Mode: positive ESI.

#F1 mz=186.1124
55.054:12[C4H7+] 58.029:11[C2H4NO+] 69.033:9[C4H5O+] 69.070:9[C5H9+] 70.065:8[C4H8N+] 81.070:15[C6H9+] 84.044:14[C4H6NO+] 85.065:42[C5H9O+] 91.054:7[C7H7+] 93.070:23[C7H9+] 95.049:8[C6H7O+] 96.044:15[C5H6NO+] 98.060:21[C5H8NO+] 99.044:9[C5H7O2+] 109.065:14[C7H9O+] 111.080:100[C7H11O+] 112.076:7[C6H10NO+] 113.059:24[C6H9O2+] 126.055:38[C6H8NO2+] 126.091:18[C7H12NO+] 137.060:37[C8H9O2+] 138.055:45[C7H8NO2+] 144.065:28[C6H10NO3+] 155.070:17[C8H11O3+] 168.021:82 168.065:12 168.102:95[C9H14NO2+] 186.112:88[precursor]
ID: The ion is C9H16NO3+. Estimated probability 1.00. Eluted at 145 s.

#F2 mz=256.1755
89.059:100[C4H9O2+] 133.086:52[C6H13O3+] 151.096:5[C6H15O4+] 177.112:7[C8H17O4+] 239.149:39[C10H23O6+]
ID: Best structure, with high confidence: pentaethylene glycol, OCCOCCOCCOCCOCCO (C10H22O6, [M+NH4]+). Estimated probability 0.91. Eluted at 140 s.
Candidates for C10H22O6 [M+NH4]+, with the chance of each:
- pentaethylene glycol, OCCOCCOCCOCCOCCO 91%
- not listed 9%

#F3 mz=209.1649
55.054:5[C4H7+] 69.070:26[C5H9+] 79.054:7[C6H7+] 96.080:100[C6H10N+] 113.107:31[C6H13N2+] 192.138:4[C12H18NO+] 209.165:67[precursor]
ID: The ion is C12H21N2O+. Estimated probability 0.99. Eluted at 143 s.

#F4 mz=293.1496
124.076:3[C7H10NO+] 136.075:3[C8H10NO+] 163.075:2[C10H11O2+] 201.091:2[C13H13O2+] 203.118:2[C12H15N2O+] 205.085:2[C12H13O3+] 205.097:3[C11H13N2O2+] 219.113:3[C12H15N2O2+] 229.133:2[C14H17N2O+] 231.112:2[C13H15N2O2+] 231.149:4[C14H19N2O+] 233.092:4[C12H13N2O3+] 233.128:3[C13H17N2O2+] 243.076:2 247.096:2[C14H15O4+] 247.108:4[C13H15N2O3+] 247.144:5[C14H19N2O2+] 248.092:2[C13H14NO4+] 248.128:2[C14H18NO3+] 257.128:4[C15H17N2O2+] 261.123:3[C14H17N2O3+] 263.139:2[C14H19N2O3+] 265.119:2[C13H17N2O4+] 275.103:11 275.139:20[C15H19N2O3+] 276.086:3 276.123:2[C15H18NO4+] 293.150:100[precursor]
ID: The ion is C15H21N2O4+. Estimated probability 1.00. Eluted at 143 s.

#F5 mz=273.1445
70.065:43[C4H8N+] 84.044:21[C4H6NO+] 130.086:100[C6H12NO2+] 144.065:7[C6H10NO3+] 256.118:17[C12H18NO5+] 273.145:5[precursor]
ID: Likely formula C12H20N2O5 ([M+H]+, ion C12H21N2O5+). Estimated probability 0.99. Eluted at 133 s.
Candidates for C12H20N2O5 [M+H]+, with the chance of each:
- COC(=O)C(N)CCC(=O)N1CCCC1C(=O)OC (in silico) 17%
- not listed 83%

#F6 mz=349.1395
218.117:5[C13H16NO2+] 229.097:3[C13H13N2O2+] 257.092:4[C14H13N2O3+] 271.107:4[C15H15N2O3+] 289.118:3[C15H17N2O4+] 303.134:29[C16H19N2O4+] 313.154:6 317.113:5[C16H17N2O5+] 331.092:3 331.129:77[C17H19N2O5+] 331.165:8 349.139:100[precursor]
ID: Likely formula C17H20N2O6 ([M+H]+, ion C17H21N2O6+). Estimated probability 0.89. Eluted at 147 s.

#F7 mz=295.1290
110.060:3[C6H8NO+] 135.080:3[C9H11O+] 152.070:3[C8H10NO2+] 189.090:3[C12H13O2+] 203.081:3[C11H11N2O2+] 204.101:3[C12H14NO2+] 205.097:3[C11H13N2O2+] 207.113:3[C11H15N2O2+] 217.096:7[C12H13N2O2+] 218.080:3[C12H12NO3+] 231.112:4[C13H15N2O2+] 232.096:4[C13H14NO3+] 233.128:6[C13H17N2O2+] 234.112:3[C13H16NO3+] 235.107:5[C12H15N2O3+] 245.091:3[C13H13N2O3+] 249.087:3[C12H13N2O4+] 249.123:11[C13H17N2O3+] 250.107:4[C13H16NO4+] 251.139:4[C13H19N2O3+] 259.107:6[C14H15N2O3+] 263.102:7[C13H15N2O4+] 267.133:3[C13H19N2O4+] 277.082:4 277.118:30[C14H17N2O4+] 277.155:5 278.102:6[C14H16NO5+] 295.128:100[precursor]
ID: Likely formula C14H18N2O5 ([M+H]+, ion C14H19N2O5+). Estimated probability 0.75. Eluted at 132 s.

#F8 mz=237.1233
91.054:3[C7H7+] 93.070:5[C7H9+] 107.085:4[C8H11+] 119.085:4[C9H11+] 120.080:54[C8H10N+] 135.080:4[C9H11O+] 149.059:6[C9H9O2+] 149.096:4[C10H13O+] 150.091:3[C9H12NO+] 163.075:4[C10H11O2+] 163.086:4[C9H11N2O+] 166.086:42[C9H12NO2+] 177.054:3[C10H9O3+] 177.091:4[C11H13O2+] 177.102:15[C10H13N2O+] 178.086:6[C10H12NO2+] 191.070:5[C11H11O3+] 191.081:6[C10H11N2O2+] 191.107:4 191.118:22[C11H15N2O+] 192.102:5[C11H14NO2+] 195.113:4[C10H15N2O2+] 205.097:16[C11H13N2O2+] 219.076:9 219.113:17[C12H15N2O2+] 219.149:5 220.097:4[C12H14NO3+] 237.123:100[precursor]
ID: The ion is C12H17N2O3+. Estimated probability 1.00. Eluted at 145 s.

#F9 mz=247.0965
55.018:5[C3H3O+] 117.070:4[C9H9+] 129.070:13[C10H9+] 131.049:5[C9H7O+] 131.085:6[C10H11+] 141.070:11[C11H9+] 143.049:16[C10H7O+] 145.064:10[C10H9O+] 145.101:5[C11H13+] 147.044:5[C9H7O2+] 155.085:32[C12H11+] 157.065:74[C11H9O+] 157.101:5[C12H13+] 159.080:13[C11H11O+] 165.070:7[C13H9+] 173.096:14[C12H13O+] 183.080:17[C13H11O+] 185.059:16[C12H9O2+] 187.075:5[C12H11O2+] 201.091:91[C13H13O2+] 211.075:7[C14H11O2+] 219.113:4 229.085:19[C14H13O3+] 229.097:11 229.133:5 247.096:100[precursor]
ID: The ion is C14H15O4+. Estimated probability 1.00. Eluted at 135 s.

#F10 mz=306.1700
87.044:1[C4H7O2+] 98.060:1[C5H8NO+] 99.044:1[C5H7O2+] 110.060:1[C6H8NO+] 111.044:1[C6H7O2+] 124.076:1[C7H10NO+] 138.055:1[C7H8NO2+] 190.086:1[C11H12NO2+] 200.107:1[C13H14NO+] 204.101:1[C12H14NO2+] 216.101:1[C13H14NO2+] 218.117:1[C13H16NO2+] 228.102:1[C14H14NO2+] 242.117:1[C15H16NO2+] 244.096:1[C14H14NO3+] 246.112:1[C14H16NO3+] 246.148:1[C15H20NO2+] 260.092:1 260.128:1[C15H18NO3+] 260.164:1[C16H22NO2+] 261.123:1 262.144:1[C15H20NO3+] 288.087:1 288.123:2 288.159:3[C17H22NO3+] 288.196:2 289.118:2 306.170:100[precursor]
ID: The ion is C17H24NO4+. Estimated probability 0.95. Eluted at 141 s.

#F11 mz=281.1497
119.085:2[C9H11+] 123.079:3[C8H11O+] 124.075:3[C7H10NO+] 147.080:2[C10H11O+] 177.102:9[C10H13N2O+] 179.118:2[C10H15N2O+] 189.102:5[C11H13N2O+] 193.097:4[C10H13N2O2+] 193.133:6[C11H17N2O+] 203.081:2[C11H11N2O2+] 207.113:4[C11H15N2O2+] 217.097:2[C12H13N2O2+] 217.133:3[C13H17N2O+] 219.113:4[C12H15N2O2+] 219.149:6[C13H19N2O+] 221.092:9[C11H13N2O3+] 221.128:2[C12H17N2O2+] 235.108:6[C12H15N2O3+] 235.144:4[C13H19N2O2+] 236.092:3[C12H14NO4+] 237.123:5[C12H17N2O3+] 245.092:4 245.128:15[C14H17N2O2+] 263.103:13 263.139:21[C14H19N2O3+] 264.087:3 264.123:3[C14H18NO4+] 281.150:100[precursor]
ID: The ion is C14H21N2O4+. Estimated probability 0.95. Eluted at 139 s.

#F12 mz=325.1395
108.081:3[C7H10N+] 124.076:5[C7H10NO+] 203.118:4[C12H15N2O+] 208.133:3[C12H18NO2+] 218.117:3[C13H16NO2+] 220.097:3[C12H14NO3+] 221.128:8[C12H17N2O2+] 235.144:3[C13H19N2O2+] 237.087:2[C11H13N2O4+] 247.108:3[C13H15N2O3+] 257.092:3[C14H13N2O3+] 261.123:6[C14H17N2O3+] 262.107:4[C14H16NO4+] 263.103:3[C13H15N2O4+] 263.139:4[C14H19N2O3+] 265.119:4[C13H17N2O4+] 275.103:5[C14H15N2O4+] 279.099:3 279.134:16[C14H19N2O4+] 280.118:4[C14H18NO5+] 289.118:11[C15H17N2O4+] 290.102:3[C15H16NO5+] 293.113:6[C14H17N2O5+] 307.093:6 307.129:34[C15H19N2O5+] 307.166:3 308.113:5[C15H18NO6+] 325.140:100[precursor]
ID: The ion is C15H21N2O6+. Estimated probability 0.99. Eluted at 142 s.

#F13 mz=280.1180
122.060:8[C7H8NO+] 138.127:9 150.091:25[C9H12NO+] 160.075:7[C10H10NO+] 164.089:13 164.143:10[C11H18N+] 165.065:13 174.091:13[C11H12NO+] 188.070:18[C11H10NO2+] 188.106:8[C12H14NO+] 202.086:14[C12H12NO2+] 204.101:8[C12H14NO2+] 206.080:6[C11H12NO3+] 206.117:8[C12H16NO2+] 216.101:21[C13H14NO2+] 220.096:12[C12H14NO3+] 220.133:7 222.112:26[C12H16NO3+] 234.112:18[C13H16NO3+] 234.148:7 244.096:9[C14H14NO3+] 248.091:19[C13H14NO4+] 262.070:8 262.107:55[C14H16NO4+] 262.125:7 262.143:20 262.180:11 280.117:100[precursor]
ID: The ion is C14H18NO5+. Estimated probability 1.00. Eluted at 145 s.

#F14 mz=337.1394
122.071:4 123.074:2 152.070:2[C8H10NO2+] 166.086:2[C9H12NO2+] 168.065:2[C8H10NO3+] 170.081:3[C8H12NO3+] 173.096:2[C12H13O+] 231.101:2[C14H15O3+] 232.097:2[C13H14NO3+] 247.144:2[C14H19N2O2+] 259.108:3[C14H15N2O3+] 261.124:3[C14H17N2O3+] 263.103:2 273.124:3[C15H17N2O3+] 274.108:3[C15H16NO4+] 275.139:5[C15H19N2O3+] 277.119:6[C14H17N2O4+] 291.099:3 291.134:8 292.118:2 293.150:4[C15H21N2O4+] 301.119:4 305.114:6[C15H17N2O5+] 319.093:6 319.129:27[C16H19N2O5+] 319.167:3 320.113:5[C16H18NO6+] 337.140:100[precursor]
ID: The ion is C16H21N2O6+. Estimated probability 0.99. Eluted at 144 s.

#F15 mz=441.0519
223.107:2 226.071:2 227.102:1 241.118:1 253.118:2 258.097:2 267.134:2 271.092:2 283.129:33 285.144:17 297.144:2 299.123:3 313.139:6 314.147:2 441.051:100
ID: Unknown. Eluted at 140 s.

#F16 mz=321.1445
147.080:2[C10H11O+] 159.080:2[C11H11O+] 185.095:2[C13H13O+] 187.074:2[C12H11O2+] 201.090:2[C13H13O2+] 215.070:2[C13H11O3+] 215.117:2[C13H15N2O+] 229.096:3[C13H13N2O2+] 232.096:2[C13H14NO3+] 243.112:3[C14H15N2O2+] 245.128:2[C14H17N2O2+] 257.128:2[C15H17N2O2+] 259.143:2[C15H19N2O2+] 261.087:3[C13H13N2O4+] 261.123:3[C14H17N2O3+] 271.107:4[C15H15N2O3+] 275.090:2 275.102:4[C14H15N2O4+] 275.138:7[C15H19N2O3+] 276.122:2[C15H18NO4+] 277.117:2[C14H17N2O4+] 277.154:3[C15H21N2O3+] 289.117:11[C15H17N2O4+] 303.096:9 303.133:24[C16H19N2O4+] 303.171:2 304.117:3[C16H18NO5+] 321.144:100[precursor]
ID: The ion is C16H21N2O5+. Estimated probability 0.99. Eluted at 146 s.

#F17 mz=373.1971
86.096:3[C5H12N+] 130.050:2[C5H8NO3+] 147.076:3[C5H11N2O3+] 199.180:1[C11H23N2O+] 244.105:2 285.144:30[C13H21N2O5+] 298.152:2 299.160:3[C14H23N2O5+] 327.155:1[C15H23N2O6+] 358.173:12[C16H26N2O7+•] 373.196:100[precursor]
ID: Likely formula C17H28N2O7 ([M+H]+, ion C17H29N2O7+). Estimated probability 0.93. Eluted at 142 s.

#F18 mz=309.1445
84.080:6[C5H10N+] 85.084:3 109.065:3[C7H9O+] 123.080:9[C8H11O+] 124.076:3[C7H10NO+] 136.075:2[C8H10NO+] 147.091:5[C9H11N2+] 169.086:2[C9H13O3+] 205.097:2[C11H13N2O2+] 245.128:6[C14H17N2O2+] 246.112:2[C14H16NO3+] 247.144:3[C14H19N2O2+] 249.087:3[C12H13N2O4+] 249.124:3[C13H17N2O3+] 263.103:4[C13H15N2O4+] 263.139:5[C14H19N2O3+] 264.122:2[C14H18NO4+] 265.118:3[C13H17N2O4+] 265.155:3[C14H21N2O3+] 273.087:2 273.123:6[C15H17N2O3+] 274.107:3[C15H16NO4+] 277.118:4[C14H17N2O4+] 291.098:9 291.134:27[C15H19N2O4+] 292.081:3 292.118:5[C15H18NO5+] 309.145:100[precursor]
ID: The ion is C15H21N2O5+. Estimated probability 0.99. Eluted at 133 s.

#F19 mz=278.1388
84.044:2[C4H6NO+] 124.075:2[C7H10NO+] 126.054:4[C6H8NO2+] 128.070:2[C6H10NO2+] 146.096:2[C10H12N+] 150.091:2[C9H12NO+] 158.081:7[C7H12NO3+] 162.091:2[C10H12NO+] 188.106:2[C12H14NO+] 190.085:3[C11H12NO2+] 202.107:2[C9H16NO4+] 204.101:3[C12H14NO2+] 216.101:2[C13H14NO2+] 216.138:2[C14H18NO+] 218.081:2[C12H12NO3+] 218.117:4[C13H16NO2+] 232.096:4[C13H14NO3+] 232.132:5[C14H18NO2+] 234.148:2[C14H20NO2+] 235.053:2 246.112:2[C14H16NO3+] 250.106:3[C13H16NO4+] 260.091:3 260.111:2 260.127:8[C15H18NO3+] 260.164:4 261.123:3 278.138:100[precursor]
ID: The ion is C15H20NO4+. Estimated probability 1.00. Eluted at 143 s.

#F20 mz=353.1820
167.081:6[C8H11N2O2+] 184.108:9[C8H14N3O2+] 194.092:2[C9H12N3O2+] 195.076:3[C9H11N2O3+] 212.103:9[C9H14N3O3+] 240.098:2[C10H14N3O4+] 289.118:2[C15H17N2O4+] 290.150:2[C15H20N3O3+] 296.160:2[C14H22N3O4+] 307.129:3[C15H19N2O5+] 307.176:11[C15H23N4O3+] 308.160:4[C15H22N3O4+] 317.113:2 321.108:1 325.187:35[C15H25N4O4+] 335.124:10 335.170:4[C16H23N4O4+] 336.107:3 353.181:100[precursor]
ID: The ion is C16H25N4O5+. Estimated probability 1.00. Eluted at 135 s.

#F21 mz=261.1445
69.070:5 84.044:46[C4H6NO+] 86.096:100[C5H12N+] 130.050:16[C5H8NO3+] 132.102:50[C6H14NO2+] 170.117:5[C9H16NO2+] 198.112:17[C10H16NO3+] 244.118:12[C11H18NO5+] 261.144:9[precursor]
ID: Level 2: gamma-Glutamylleucine | C11H20N2O5 | [M+H]+ | N(=C(O)CCC(N)C(=O)O)C(CC(C)C)C(=O)O Stereochemistry is not determined. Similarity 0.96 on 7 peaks. Eluted at 144 s.

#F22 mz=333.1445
213.090:2[C14H13O2+] 213.102:2[C13H13N2O+] 227.118:3[C14H15N2O+] 228.089:4[C13H12N2O2+•] 229.097:4[C13H13N2O2+] 241.097:7[C14H13N2O2+] 242.104:4[C14H14N2O2+•] 255.112:6[C15H15N2O2+] 273.123:5[C15H17N2O3+] 283.107:10[C16H15N2O3+] 287.090:2[C16H15O5+] 287.139:3[C16H19N2O3+] 289.154:2[C16H21N2O3+] 301.118:35[C16H17N2O4+] 305.149:2[C16H21N2O4+] 315.097:3 315.133:34[C17H19N2O4+] 315.154:3 315.170:2 333.144:100[precursor]
ID: Likely formula C17H20N2O5 ([M+H]+, ion C17H21N2O5+). Estimated probability 0.86. Eluted at 147 s.

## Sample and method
MS platform: Orbitrap Fusion Lumos
Sample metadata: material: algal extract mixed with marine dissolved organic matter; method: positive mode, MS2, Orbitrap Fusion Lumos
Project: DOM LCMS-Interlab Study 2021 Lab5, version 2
